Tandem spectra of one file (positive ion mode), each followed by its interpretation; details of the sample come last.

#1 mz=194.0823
strong (>30%): 121.065 [C8H9O+ loss of C2H3NO2] 130.066 [C9H8N+ loss of CH2O2 + H2O] 132.045 [C8H6NO+ loss of C2H6O2] 135.045 [C8H7O2+ loss of C2H5NO]
medium (5-30%): 106.066 [C7H8N+ loss of C3H4O3] 158.061 [C10H8NO+ loss of 2 H2O] 148.078 [C9H10NO+ loss of CH2O2] 120.082 [C8H10N+ loss of C2H2O3] 107.050 [C7H7O+ loss of C3H5NO2] 149.060 [C9H9O2+ loss of CH3NO] 131.070 91.057 104.051 [C7H6N+ loss of C3H6O3] 103.055 [C8H7+ loss of C2H5NO3] 146.063 128.051 [C9H6N+ loss of CH6O3]
weak (<5%): 118.044 106.042 130.030 77.041 132.081 [C9H10N+ loss of CH2O3] 133.048 94.066 118.067 134.060 108.058 133.065
Likely formula C10H11NO3 ([M+H]+, ion C10H12NO3+). (p = 0.94). Eluted at 52 s.

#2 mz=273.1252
strong (>30%): 158.060 [C10H8NO+ loss of C5H9NO2]
medium (5-30%): 116.071 [C5H10NO2+ loss of C10H7NO] 159.065 212.121 123.081 [C8H11O+ loss of C7H6N2O2] 271.140 109.101 [C8H13+ loss of C7H4N2O3] 183.091 130.066 [C9H8N+ loss of C6H9NO3] 198.090 123.121
weak (<5%): 146.059 228.091 211.093 98.977
Likely formula C15H16N2O3 ([M+H]+, ion C15H17N2O3+). (p = 0.91). Eluted at 64 s.

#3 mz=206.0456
strong (>30%): 132.045 [C8H6NO+ loss of C2H2O3] 178.051 [C9H8NO3+ loss of CO] 160.040 [C9H6NO2+ loss of CH2O2]
medium (5-30%): 133.048 179.054 161.047 104.051 [C7H6N+ loss of C3H2O4]
weak (<5%): 188.033 123.081
Level 2: xanthurenic acid | C10H7NO4 | [M+H]+ | O=C(O)c1cc(O)c2cccc(O)c2n1. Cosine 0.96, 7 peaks. Eluted at 68 s.

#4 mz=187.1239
strong (>30%): 187.124 [precursor]
medium (5-30%): 144.069 [C9H8N2+•] 145.077 [C9H9N2+ loss of C3H6] 170.097 [C12H12N+ loss of NH3] 118.066 [C8H8N+ loss of C4H7N] 158.086 [C10H10N2+•] 91.055 [C7H7+ loss of C5H8N2]
weak (<5%): 143.073 172.101 155.073 [C11H9N+•] 171.098 117.058 [C8H7N+•] 142.066 [C10H8N+ loss of C2H7N] 159.092 168.081 128.052 130.066 [C9H8N+ loss of C3H7N] 146.080 119.070 169.088 103.055 [C8H7+ loss of C4H8N2] 154.067 157.089 116.050 [C8H6N+ loss of C4H9N] 185.107 131.072 129.051 146.063
Likely formula C12H14N2 ([M+H]+, ion C12H15N2+). (p = 0.82). Eluted at 71 s.

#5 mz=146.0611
strong (>30%): 146.061 [precursor]
medium (5-30%): 91.055 [C7H7+ loss of C2HNO] 117.058 [C8H7N+•] 118.066 [C8H8N+ loss of CO] 128.050 [C9H6N+ loss of H2O] 104.051 [C7H6N+ loss of C2H2O]
weak (<5%): 77.040 [C6H5+ loss of C3H3NO] 105.048 119.069 95.050 65.041 129.057 130.049 89.041 103.056 [C8H7+ loss of HNCO] 90.047 94.067
Tentative composition C9H8NO+. (p = 0.79). Eluted at 71 s.

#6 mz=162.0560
strong (>30%): 162.056 [precursor] 116.051 [C8H6N+ loss of CH2O2]
medium (5-30%): 89.040 128.051 146.061 106.066 [C7H8N+ loss of C2O2] 117.056 144.045 [C9H6NO+ loss of H2O] 134.059 105.035 [C7H5O+ loss of C2H3NO] 93.057 [C6H7N+•]
weak (<5%): 79.055 [C6H7+ loss of C3HNO2] 91.055 [C7H7+ loss of C2HNO2] 107.068 77.039 [C6H5+ loss of C3H3NO2] 118.064 90.039 115.054 145.047 102.043 104.054 97.065
Likely formula C9H7NO2 ([M+H]+, ion C9H8NO2+). (p = 0.95). Eluted at 76 s.

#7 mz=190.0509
strong (>30%): 162.056 [C9H8NO2+ loss of CO] 144.045 [C9H6NO+ loss of CH2O2] 116.050 [C8H6N+ loss of C2H2O3]
medium (5-30%): 89.039 [C7H5+ loss of C3H3NO3] 163.059 145.049
weak (<5%): 117.054
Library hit: Kynurenic acid; C10H7NO3; [M+H]+; OC(=O)c1cc(=O)c2ccccc2[nH]1. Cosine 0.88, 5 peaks. Eluted at 81 s.

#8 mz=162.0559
strong (>30%): 162.056 [precursor] 128.050 116.050 [C8H6N+ loss of CH2O2] 144.045 [C9H6NO+ loss of H2O] 146.061
medium (5-30%): 89.040 [C7H5+ loss of C2H3NO2] 91.056 [C7H7+ loss of C2HNO2] 129.050 105.035 106.067 [C7H8N+ loss of C2O2] 117.056
weak (<5%): 79.055 [C6H7+ loss of C3HNO2] 134.062 [C8H8NO+ loss of CO] 120.044 92.052 90.043 147.066 118.065 [C8H8N+ loss of CO2] 145.050 133.052 93.058 101.039 [C8H5+ loss of CH3NO2]
Level 3: related to the [M+H]+ ion of a known compound, O=C(O)c1c[nH]c(=O)c2ccccc12, with -CO (-27.9949 Da). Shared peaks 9, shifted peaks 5. Likely C9H7NO2, observed as [M+H]+. The formula is firmer than the structure. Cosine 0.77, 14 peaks. Possibly an in-source product of scan 7. Eluted at 81 s.

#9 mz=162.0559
strong (>30%): 162.056 [precursor] 144.045 [C9H6NO+ loss of H2O] 116.050 [C8H6N+ loss of CH2O2]
medium (5-30%): 89.039 [C7H5+ loss of C2H3NO2] 128.051 117.054 120.045 [C7H6NO+ loss of C2H2O] 145.048
weak (<5%): 146.062 94.067 92.051 90.044 134.060
Composition C9H8NO2+; not identified further. Likely class: Quinolines and derivatives. (p = 1.00). Eluted at 83 s.

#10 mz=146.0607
strong (>30%): 146.061 [precursor] 89.040 [C7H5+ loss of C2H3NO]
medium (5-30%): 116.051 [C8H6N+ loss of CH2O] 91.055 [C7H7+ loss of C2HNO] 117.057 [C8H7N+•] 128.051 [C9H6N+ loss of H2O] 118.065 [C8H8N+ loss of CO] 90.042 77.040 [C6H5+ loss of C3H3NO]
weak (<5%): 104.051 [C7H6N+ loss of C2H2O] 144.044 95.050 65.040 [C5H5+ loss of C4H3NO] 105.047 129.052 100.017
Composition C9H8NO+; not identified further. (p = 0.99). Eluted at 84 s.

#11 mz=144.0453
strong (>30%): 89.040 [C7H5+ loss of C2HNO] 116.050 [C8H6N+ loss of CO]
medium (5-30%): 90.040 117.055 144.045 [precursor] 91.055 63.024 [C5H3+ loss of C4H3NO]
weak (<5%): 100.021 118.066 128.049
Composition C9H6NO+; not identified further. (p = 1.00). Eluted at 87 s.
Ranked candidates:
Indole-2-carboxylic acid, O=C(O)c1cc2ccccc2[nH]1 as [M+H-H2O]+ (0.06)
O=c1c2[nH]c3ccccc3c12 as [M+H]+ (in silico) (0.04)
none of these (0.90)

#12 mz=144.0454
strong (>30%): 89.040 [C7H5+ loss of C2HNO] 116.050 [C8H6N+ loss of CO]
medium (5-30%): 90.042 117.056 144.045 [precursor] 63.025
weak (<5%): 77.040 129.047 128.050
Composition C9H6NO+; not identified further. (p = 1.00). Eluted at 91 s.
Ranked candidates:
Indole-2-carboxylic acid, O=C(O)c1cc2ccccc2[nH]1 as [M+H-H2O]+ (0.06)
O=c1c2[nH]c3ccccc3c12 as [M+H]+ (in silico) (0.04)
none of these (0.90)

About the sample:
Source given for the study: food metagenome
Instrument: maXis
Extract: ethanol
Method: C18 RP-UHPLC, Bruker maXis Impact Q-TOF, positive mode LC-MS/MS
Material: food and beverage
Study: Global Foodomics dataset 3500
Repository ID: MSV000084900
